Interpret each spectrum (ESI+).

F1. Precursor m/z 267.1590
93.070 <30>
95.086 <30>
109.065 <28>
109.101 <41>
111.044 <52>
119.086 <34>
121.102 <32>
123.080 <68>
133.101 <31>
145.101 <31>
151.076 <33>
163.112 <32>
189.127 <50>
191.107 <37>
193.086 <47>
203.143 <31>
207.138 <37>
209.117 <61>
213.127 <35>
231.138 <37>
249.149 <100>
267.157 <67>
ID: Unknown. Retention 399 s.

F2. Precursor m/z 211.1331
81.070 <8> = C6H9+ (loss of C6H10O3)
85.065 <22> = C5H9O+ (loss of C7H10O2)
93.070 <6> = C7H9+ (loss of C5H10O3)
95.086 <10> = C7H11+ (loss of C5H8O3)
99.044 <10>
107.086 <25> = C8H11+ (loss of C4H8O3)
109.065 <53> = C7H9O+ (loss of C5H10O2)
109.101 <13> = C8H13+ (loss of C4H6O3)
113.060 <36>
119.086 <19> = C9H11+ (loss of C3H8O3)
121.101 <8> = C9H13+ (loss of C3H6O3)
123.081 <15> = C8H11O+ (loss of C4H8O2)
123.117 <20> = C9H15+ (loss of C3H4O3)
133.101 <10> = C10H13+ (loss of C2H6O3)
135.081 <100> = C9H11O+ (loss of C3H8O2)
137.096 <11> = C9H13O+ (loss of C3H6O2)
147.117 <36> = C11H15+ (loss of CH2O2 + H2O)
151.112 <92> = C10H15O+ (loss of C2H4O2)
165.128 <15> = C11H17O+ (loss of CH2O2)
175.112 <25> = C12H15O+ (loss of 2 H2O)
193.122 <34> = C12H17O2+ (loss of H2O)
211.133 <8> = C12H19O3+ precursor
ID: Level 3: related to the [M+H]+ ion of Methyl jasmonate, CCC=CCC1C(=O)CCC1CC(=O)OC, with -CH2 (-14.0157 Da). Likely C12H18O3, observed as [M+H]+. The link is tentative. Retention 383 s.

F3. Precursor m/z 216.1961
81.070 <15> = C6H9+ (loss of C6H17NO2)
83.086 <38> = C6H11+ (loss of C6H15NO2)
85.101 <5> = C6H13+ (loss of C6H13NO2)
92.053 <6>
93.070 <15> = C7H9+ (loss of C5H17NO2)
95.086 <23> = C7H11+ (loss of C5H15NO2)
97.065 <7> = C6H9O+ (loss of C6H17NO)
97.101 <36> = C7H13+ (loss of C5H13NO2)
107.086 <22> = C8H11+ (loss of C4H15NO2)
109.101 <6> = C8H13+ (loss of C4H13NO2)
111.080 <8> = C7H11O+ (loss of C5H15NO)
121.101 <23> = C9H13+ (loss of C3H13NO2)
123.117 <6> = C9H15+ (loss of C3H11NO2)
125.096 <16>
157.026 <5>
163.148 <100> = C12H19+ (loss of 2 H2O + NH3)
181.159 <53> = C12H21O+ (loss of H2O + NH3)
184.134 <5>
198.185 <21> = C12H24NO+ (loss of H2O)
198.223 <5>
203.139 <4>
216.196 <6> = C12H26NO2+ precursor
ID: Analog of 3-hydroxylauric acid (CCCCCCCCCC(O)CC(=O)O); mass difference -0.9840, +HN -O. Ion C12H26NO2+, neutral C12H25NO2. Most simply O replaced by NH (such as acid to amide), position undetermined. The link is tentative. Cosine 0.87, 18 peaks. Retention 406 s.

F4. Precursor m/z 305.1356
107.086 <1> = C8H11+ (loss of C7H11NaO5)
109.065 <1> = C7H9O+ (loss of C8H13NaO4)
123.080 <1> = C8H11O+ (loss of C7H11NaO4)
137.060 <1> = C8H9O2+ (loss of C7H13NaO3)
151.076 <1> = C9H11O2+ (loss of C6H11NaO3)
189.091 <2> = C12H13O2+ (loss of C3H9NaO3)
199.112 <1> = C14H15O+ (loss of CH7NaO4)
203.106 <1> = C13H15O2+ (loss of C2H7NaO3)
217.120 <14> = C12H18NaO2+ (loss of C3H4O3)
227.142 <2>
231.102 <2> = C14H15O3+ (loss of CH7NaO2)
243.136 <1> = C14H20NaO2+ (loss of CH2O3)
245.153 <2>
247.132 <1> = C15H19O3+ (loss of H3NaO2)
259.130 <8> = C14H20NaO3+ (loss of CH2O2)
259.171 <1>
263.164 <1>
269.154 <1>
287.126 <3> = C15H20NaO4+ (loss of H2O)
287.161 <2>
296.192 <3>
305.136 <100> = C15H22NaO5+ precursor
ID: C15H22NaO5+; most likely C15H22O5 as [M+Na]+. No structure assigned. Retention 410 s.
Structure candidates for C15H22O5 [M+Na]+, most likely first: artemisinin, CC1CCC2C(C)C(=O)OC3OC4(C)CCC1C32OO4 (0.19); CC(=O)C1CCC(C)C2CCC3(C)OC(OC=O)C12O3 (0.08); CC1CCC2(O)C(C)(O)C(=O)OC23CC(C)(C)C2OC123 (0.04); other (0.69)

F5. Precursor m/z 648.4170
87.044 <25> = C4H7O2+
89.060 <100> = C4H9O2+
99.044 <6> = C5H7O2+
103.039 <2>
115.076 <2>
117.091 <2>
129.091 <2>
131.070 <8> = C6H11O3+
133.086 <69> = C6H13O3+
155.107 <21> = C9H15O2+
175.097 <4> = C8H15O4+
177.112 <15> = C8H17O4+
447.346 <5>
613.382 <10> = C29H57O13+ (loss of H2O + NH3)
ID: C29H62NO14+; most likely C29H58O14 as [M+NH4]+. No structure assigned. Retention 396 s.
Structure candidates for C29H58O14 [M+NH4]+, most likely first: COC(=O)CCOCCOCCOCCOCCOCCOCCOCCOCCOCCOCCOCCOC(C)C (0.24); C=CCOCCOCCOCCOCCOCCOCCOCCOCCOCCOCCOCCOCCOCCO (0.20); CC(C)(C)OC(=O)CCOCCOCCOCCOCCOCCOCCOCCOCCOCCOCCOCCO (0.07); other (0.49)

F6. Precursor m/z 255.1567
81.070 <6> = C6H9+ (loss of C6H15NaO4)
99.044 <6> = C5H7O2+ (loss of C7H17NaO2)
109.065 <6> = C7H9O+ (loss of C5H15NaO3)
109.101 <8> = C8H13+ (loss of C4H11NaO4)
119.086 <6> = C9H11+ (loss of C3H13NaO4)
121.101 <9> = C9H13+ (loss of C3H11NaO4)
123.080 <12> = C8H11O+ (loss of C4H13NaO3)
133.101 <6> = C10H13+ (loss of C2H11NaO4)
135.080 <6> = C9H11O+ (loss of C3H13NaO3)
137.096 <6> = C9H13O+ (loss of C3H11NaO3)
149.096 <7> = C10H13O+ (loss of C2H11NaO3)
159.117 <10> = C12H15+ (loss of H9NaO4)
177.092 <6>
177.127 <9> = C12H17O+ (loss of H7NaO3)
191.143 <6>
195.102 <9>
195.139 <6> = C12H19O2+ (loss of H5NaO2)
205.122 <8>
209.117 <6>
219.139 <10>
237.149 <7>
255.158 <100> = C12H24NaO4+ precursor
ID: Ion formula C12H24NaO4+; adduct and structure open. This ion alone may not settle the call. Retention 381 s.

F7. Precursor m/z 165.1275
81.070 <3> = C6H9+ (loss of C5H8O)
83.086 <2>
91.054 <2> = C7H7+ (loss of C4H10O)
93.070 <2> = C7H9+ (loss of C4H8O)
95.049 <73> = C6H7O+ (loss of C5H10)
95.086 <3> = C7H11+ (loss of C4H6O)
105.070 <4> = C8H9+ (loss of C3H8O)
107.086 <11> = C8H11+ (loss of C3H6O)
109.065 <23> = C7H9O+ (loss of C4H8)
109.101 <2> = C8H13+ (loss of C3H4O)
119.085 <5> = C9H11+ (loss of C2H6O)
121.102 <3> = C9H13+ (loss of C2H4O)
123.081 <3> = C8H11O+ (loss of C3H6)
123.117 <2>
137.096 <3> = C9H13O+ (loss of C2H4)
137.133 <2>
141.979 <2>
147.117 <12> = C11H15+ (loss of H2O)
165.128 <100> = C11H17O+ precursor
ID: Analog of Cashmeran (CC1C(C)(C)C2=C(C(=O)CCC2)C1(C)C); mass difference -42.0470, -C3H6. Ion C11H17O+, neutral C11H16O. The formula is firmer than the structure. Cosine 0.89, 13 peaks. Retention 424 s.

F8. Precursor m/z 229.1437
81.070 <7> = C6H9+ (loss of C6H12O4)
83.086 <4>
91.054 <4> = C7H7+ (loss of C5H14O4)
93.070 <5> = C7H9+ (loss of C5H12O4)
95.086 <9> = C7H11+ (loss of C5H10O4)
103.039 <5> = C4H7O3+ (loss of C8H14O)
107.086 <3>
109.065 <3>
109.101 <100> = C8H13+ (loss of C4H8O4)
111.081 <5> = C7H11O+ (loss of C5H10O3)
119.086 <10> = C9H11+ (loss of C3H10O4)
127.112 <3>
133.101 <4>
137.096 <11> = C9H13O+ (loss of C3H8O3)
151.112 <4>
155.107 <11> = C9H15O2+ (loss of C3H6O2)
165.091 <4>
169.123 <4> = C10H17O2+ (loss of C2H4O2)
173.117 <33> = C9H17O3+ (loss of C3H4O)
179.107 <4> = C11H15O2+ (loss of CH6O2)
197.117 <5> = C11H17O3+ (loss of CH4O)
229.143 <45> = C12H21O4+ precursor
ID: C12H21O4+; most likely C12H20O4 as [M+H]+. No structure assigned. Retention 398 s.

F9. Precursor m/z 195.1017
85.065 <12> = C5H9O+ (loss of C6H6O2)
93.070 <17> = C7H9+ (loss of C4H6O3)
95.085 <5> = C7H11+ (loss of C4H4O3)
107.086 <21> = C8H11+ (loss of C3H4O3)
109.101 <12> = C8H13+ (loss of C3H2O3)
111.044 <7> = C6H7O2+ (loss of C5H8O)
111.080 <17> = C7H11O+ (loss of C4H4O2)
119.086 <21> = C9H11+ (loss of C2H4O3)
121.101 <85> = C9H13+ (loss of C2H2O3)
135.080 <8> = C9H11O+ (loss of C2H4O2)
135.117 <15>
136.048 <5>
137.096 <97> = C9H13O+ (loss of C2H2O2)
139.039 <15> = C7H7O3+ (loss of C4H8)
149.097 <5> = C10H13O+ (loss of CH2O2)
149.133 <21>
153.091 <10> = C9H13O2+ (loss of C2H2O)
153.127 <4>
159.117 <7>
177.091 <6> = C11H13O2+ (loss of H2O)
177.128 <32>
195.102 <100> = C11H15O3+ precursor
ID: C11H15O3+; most likely C11H14O3 as [M+H]+. No structure assigned. Retention 403 s.

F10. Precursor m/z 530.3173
87.044 <14> = C4H7O2+
89.060 <19> = C4H9O2+
103.039 <100> = C4H7O3+
117.055 <3>
117.941 <2>
131.070 <3>
133.086 <15> = C6H13O3+
147.065 <13> = C6H11O4+
175.097 <4> = C8H15O4+
182.153 <4>
191.092 <4> = C8H15O5+
207.122 <2>
235.118 <3>
447.350 <3>
491.990 <3>
ID: C23H48NO12+; most likely C23H44O12 as [M+NH4]+. No structure assigned. Retention 387 s.

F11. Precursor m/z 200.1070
88.969 <5>
107.950 <2>
114.971 <2>
117.070 <10> = C9H9+ (loss of C4H5NO)
125.961 <4>
128.951 <24>
131.049 <2>
135.945 <8>
144.081 <3>
145.065 <35> = C10H9O+ (loss of C3H5N)
146.073 <3>
146.961 <21>
153.956 <7>
155.086 <10> = C12H11+ (loss of CH3NO)
158.962 <9>
165.070 <16> = C13H9+ (loss of H2O + NH3)
167.073 <11> = C12H9N+•
172.112 <4>
176.971 <4>
182.097 <100> = C13H12N+ (loss of H2O)
183.081 <13> = C13H11O+ (loss of NH3)
200.107 <78> = C13H14NO+ precursor
ID: C13H14NO+; most likely C13H13NO as [M+H]+. No structure assigned. Retention 427 s.
Structure candidates for C13H13NO [M+H]+, most likely first: 2-(1-oxo-3,4-dihydro-2H-naphthalen-2-yl)propanenitrile, CC(C#N)C1CCc2ccccc2C1=O (0.34); 3-(1-oxo-3,4-dihydro-2H-naphthalen-2-yl)propanenitrile, N#CCCC1CCc2ccccc2C1=O (0.12); N#CCC1CCCc2ccccc2C1=O (0.05); 3-(2-methyl-3-oxo-1H-inden-2-yl)propanenitrile, CC1(CCC#N)Cc2ccccc2C1=O (0.05); other (0.44)

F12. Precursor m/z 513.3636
85.065 <3>
87.044 <5> = C4H7O2+
89.060 <45> = C4H9O2+
101.060 <28> = C5H9O2+
103.075 <100> = C5H11O2+
115.075 <6> = C6H11O2+
117.091 <27> = C6H13O2+
141.854 <3>
147.101 <21> = C7H15O3+
161.118 <19> = C8H17O3+
175.133 <5> = C9H19O3+
205.143 <4>
271.931 <3>
447.349 <11>
448.355 <5>
500.947 <3>
ID: C25H53O10+; most likely C25H52O10 as [M+H]+. No structure assigned. Retention 430 s.

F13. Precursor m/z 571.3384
79.055 <3>
93.070 <3>
94.065 <6> = C6H8N+
96.081 <4> = C6H10N+
98.097 <3>
105.070 <5> = C8H9+
119.085 <3>
133.065 <6> = C9H9O+
133.101 <4>
134.097 <4>
150.092 <6> = C9H12NO+
150.128 <5> = C10H16N+
178.123 <9> = C11H16NO+
196.133 <5> = C11H18NO2+
300.232 <3>
318.242 <4> = C20H32NO2+
450.301 <5> = C29H40NO3+ (loss of C3H7NO4)
468.312 <5> = C29H42NO4+ (loss of C3H5NO3)
485.336 <3>
509.339 <10> = C31H45N2O4+ (loss of CH2O3)
527.349 <100> = C31H47N2O5+ (loss of CO2)
571.341 <30> = C32H47N2O7+ precursor
ID: C32H47N2O7+; most likely C32H46N2O7 as [M+H]+. No structure assigned. Retention 407 s.

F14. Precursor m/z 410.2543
85.065 <4>
115.076 <7> = C6H11O2+
171.117 <5> = C13H15+
175.112 <4> = C12H15O+
177.091 <6> = C11H13O2+
185.133 <3>
189.128 <9> = C13H17O+
195.117 <3>
199.112 <3>
203.143 <4>
213.128 <16> = C15H17O+ (loss of C7H19NO5)
215.143 <8> = C15H19O+ (loss of C7H17NO5)
217.123 <12> = C14H17O2+ (loss of C8H19NO4)
231.138 <47> = C15H19O2+ (loss of C7H17NO4)
241.123 <6>
249.148 <4> = C15H21O3+ (loss of C7H15NO3)
259.133 <83>
263.164 <11> = C16H23O3+ (loss of C6H13NO3)
277.144 <8> = C16H21O4+ (loss of C6H15NO2)
291.159 <100> = C17H23O4+ (loss of C5H13NO2)
378.230 <9>
392.245 <23> = C22H34NO5+ (loss of H2O)
ID: Ion formula C22H36NO6+; adduct and structure open. Likely class: Prenol lipids. Retention 386 s.

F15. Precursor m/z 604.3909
87.044 <22> = C4H7O2+
89.060 <100> = C4H9O2+
99.044 <5> = C5H7O2+
103.039 <10> = C4H7O3+
113.060 <3>
117.055 <4> = C5H9O3+
117.091 <5> = C6H13O2+
129.091 <3>
131.070 <6> = C6H11O3+
133.086 <61> = C6H13O3+
155.107 <31> = C9H15O2+
159.102 <2>
177.112 <17> = C8H17O4+
221.139 <2>
447.348 <3>
569.353 <17> = C27H53O12+ (loss of H2O + NH3)
ID: C27H58NO13+; most likely C27H54O13 as [M+NH4]+. No structure assigned. Retention 391 s.

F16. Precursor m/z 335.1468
107.085 <2> = C8H11+
111.005 <4> = C3H4NaO3+
119.086 <2> = C9H11+
123.081 <3> = C8H11O+
131.086 <1> = C10H11+
133.101 <1> = C10H13+
191.069 <1> = C9H12NaO3+ (loss of C7H12O3)
211.112 <1> = C15H15O+ (loss of CH9NaO5)
215.107 <1> = C14H15O2+ (loss of C2H9NaO4)
229.122 <3> = C15H17O2+ (loss of CH7NaO4)
243.138 <2> = C16H19O2+ (loss of H5NaO4)
247.131 <27> = C13H20NaO3+ (loss of C3H4O3)
257.118 <1> = C16H17O3+ (loss of H7NaO3)
271.132 <3>
271.168 <2>
273.144 <2>
275.127 <3> = C14H20NaO4+ (loss of C2H4O2)
289.142 <10> = C15H22NaO4+ (loss of CH2O2)
299.127 <3>
317.137 <7> = C16H22NaO5+ (loss of H2O)
317.175 <6>
335.147 <100> = C16H24NaO6+ precursor
ID: C16H24NaO6+; most likely C16H24O6 as [M+Na]+. No structure assigned. Retention 391 s.

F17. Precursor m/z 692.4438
87.044 <32> = C4H7O2+
89.060 <100> = C4H9O2+
103.039 <4>
107.070 <4>
115.076 <3>
117.091 <3>
129.091 <4>
131.071 <8> = C6H11O3+
133.086 <70> = C6H13O3+
147.066 <2>
155.107 <21> = C9H15O2+
159.103 <3>
175.096 <4>
177.112 <17> = C8H17O4+
184.075 <2>
283.176 <2>
315.316 <2>
657.404 <8> = C31H61O14+ (loss of H2O + NH3)
ID: C31H66NO15+; most likely C31H62O15 as [M+NH4]+. No structure assigned. Retention 401 s.
Structure candidates for C31H62O15 [M+NH4]+, most likely first: C=CCOCCOCCOCCOCCOCCOCCOCCOCCOCCOCCOCCOCCOCCOCCO (0.26); CC(C)(C)OC(=O)CCOCCOCCOCCOCCOCCOCCOCCOCCOCCOCCOCCOCCO (0.20); COC(=O)CCOCCOCCOCCOCCOCCOCCOCCOCCOCCOCCOCCOCCOC(C)C (0.05); other (0.49)

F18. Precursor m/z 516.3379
87.044 <12> = C4H7O2+
89.060 <100> = C4H9O2+
99.044 <11> = C5H7O2+
107.071 <3>
117.055 <2>
129.091 <4>
131.071 <5> = C6H11O3+
133.086 <63> = C6H13O3+
155.107 <40> = C9H15O2+
175.097 <3>
177.112 <19> = C8H17O4+
221.139 <3>
283.175 <2>
447.347 <2>
481.301 <21> = C23H45O10+ (loss of H2O + NH3)
ID: C23H50NO11+; most likely C23H46O11 as [M+NH4]+. No structure assigned. Retention 378 s.

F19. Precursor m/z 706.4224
80.884 <2>
87.044 <22> = C4H7O2+
89.060 <22> = C4H9O2+
103.039 <100> = C4H7O3+
103.076 <3>
121.086 <4>
131.070 <5> = C6H11O3+
133.086 <23> = C6H13O3+
147.065 <5> = C6H11O4+
151.817 <3>
184.074 <4>
191.091 <3>
254.315 <3>
284.125 <3>
492.869 <4>
ID: C31H64NO16+; most likely C31H60O16 as [M+NH4]+. No structure assigned. Retention 408 s.
Structure candidates for C31H60O16 [M+NH4]+, most likely first: COC(=O)COCCOCCOCCOCCOCCOCCOCCOCCOCCOCCOCCOCC(=O)OC(C)(C)C (0.11); CC(C)(C)OC(=O)CCOCCOCCOCCOCCOCCOCCOCCOCCOCCOCCOCCOCC(=O)O (0.07); other (0.82)

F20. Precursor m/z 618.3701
87.044 <9> = C4H7O2+
89.060 <20> = C4H9O2+
103.039 <100> = C4H7O3+
117.091 <3>
131.071 <9> = C6H11O3+
133.086 <17> = C6H13O3+
147.066 <11> = C6H11O4+
177.112 <6> = C8H17O4+
184.074 <12> = C9H12O4+•
207.123 <2>
235.118 <3>
318.899 <3>
ID: C27H56NO14+; most likely C27H52O14 as [M+NH4]+. No structure assigned. Likely class: Carboxylic acids and derivatives. Retention 399 s.

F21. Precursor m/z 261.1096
83.049 <3> = C5H7O+ (loss of C8H11NaO3)
91.054 <5> = C7H7+ (loss of C6H11NaO4)
93.070 <2>
95.086 <5> = C7H11+ (loss of C6H7NaO4)
105.070 <2>
107.086 <3> = C8H11+ (loss of C5H7NaO4)
109.101 <3> = C8H13+ (loss of C5H5NaO4)
119.086 <7> = C9H11+ (loss of C4H7NaO4)
121.065 <19> = C8H9O+ (loss of C5H9NaO3)
133.101 <5> = C10H13+ (loss of C3H5NaO4)
137.096 <14> = C9H13O+ (loss of C4H5NaO3)
145.102 <2>
161.096 <5> = C11H13O+ (loss of C2H5NaO3)
179.107 <56> = C11H15O2+ (loss of C2H3NaO2)
187.113 <2>
201.089 <40> = C11H14NaO2+ (loss of C2H4O2)
215.143 <3>
228.932 <26>
242.948 <17>
243.138 <2>
243.252 <4>
261.110 <100> = C13H18NaO4+ precursor
ID: C13H18NaO4+; most likely C13H18O4 as [M+Na]+. No structure assigned. Retention 419 s.

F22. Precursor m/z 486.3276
86.970 <2>
87.044 <14> = C4H7O2+
89.060 <39> = C4H9O2+
99.044 <4>
101.060 <12> = C5H9O2+
103.039 <19> = C4H7O3+
103.075 <9> = C5H11O2+
109.065 <2>
117.055 <23> = C5H9O3+
117.091 <4>
129.160 <2>
133.086 <38> = C6H13O3+
145.150 <3>
167.099 <2>
169.123 <100> = C10H17O2+
177.113 <9> = C8H17O4+
219.994 <2>
233.237 <2>
327.202 <5> = C14H31O8+ (loss of C8H17NO2)
420.791 <3>
447.348 <4>
451.288 <3>
ID: C22H48NO10+; most likely C22H44O10 as [M+NH4]+. No structure assigned. Retention 407 s.

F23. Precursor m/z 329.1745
81.070 <13> = C6H9+
93.070 <7> = C7H9+
105.070 <8> = C8H9+
109.065 <8> = C7H9O+
109.102 <6> = C8H13+
119.086 <8> = C9H11+
123.044 <9> = C7H7O2+
123.081 <9> = C8H11O+
135.080 <8> = C9H11O+ (loss of C11H14O3)
149.060 <31> = C9H9O2+ (loss of C11H16O2)
159.117 <39> = C12H15+ (loss of C8H10O4)
177.054 <14> = C10H9O3+ (loss of C10H16O)
185.097 <11> = C13H13O+ (loss of C7H12O3)
199.113 <8> = C14H15O+ (loss of C6H10O3)
203.107 <16> = C13H15O2+ (loss of C7H10O2)
213.091 <14> = C14H13O2+ (loss of C6H12O2)
227.107 <12> = C15H15O2+ (loss of C5H10O2)
231.102 <16> = C14H15O3+ (loss of C6H10O)
243.102 <13> = C15H15O3+ (loss of C5H10O)
269.154 <100> = C18H21O2+ (loss of C2H4O2)
273.112 <64> = C16H17O4+ (loss of C4H8)
311.164 <31> = C20H23O3+ (loss of H2O)
ID: Ion formula C20H25O4+; adduct and structure open. Retention 403 s.

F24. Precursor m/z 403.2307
95.049 <1>
97.065 <1> = C6H9O+
123.081 <1>
137.096 <1>
173.134 <1>
175.924 <1>
261.131 <16> = C10H22NaO6+ (loss of C8H14O2)
309.188 <1>
325.178 <1>
331.210 <2> = C15H32NaO6+ (loss of C3H4O2)
339.161 <1>
359.279 <2>
385.163 <1>
385.204 <1>
403.231 <100> = C18H36NaO8+ precursor
ID: C18H36NaO8+; most likely C18H36O8 as [M+Na]+. No structure assigned. Retention 393 s.

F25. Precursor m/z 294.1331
94.065 <20> = C6H8N+
95.049 <3>
108.081 <3>
109.065 <2>
122.060 <100> = C7H8NO+ (loss of C8H12O4)
124.076 <3>
136.076 <20> = C8H10NO+ (loss of C7H10O4)
164.070 <17> = C9H10NO2+ (loss of C6H10O3)
164.107 <3>
190.086 <4>
190.123 <3>
192.102 <28> = C11H14NO2+ (loss of C4H6O3)
206.118 <9> = C12H16NO2+ (loss of C3H4O3)
210.114 <3>
220.100 <3>
230.118 <14> = C14H16NO2+ (loss of CH2O2 + H2O)
232.133 <14> = C14H18NO2+ (loss of CH2O3)
248.128 <21> = C14H18NO3+ (loss of CH2O2)
262.112 <3>
266.139 <18> = C14H20NO4+ (loss of CO)
276.164 <3>
294.136 <31> = C15H20NO5+ precursor
ID: Ion formula C15H20NO5+; adduct and structure open. Retention 394 s.

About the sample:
Source: Pseudo-nitzschia multiseries
Instrument: Q-Exactive
Material: culture dissolved organic matter
Extract: unfiltered
Title: Pseudonitzschia Metabolomes
Accession: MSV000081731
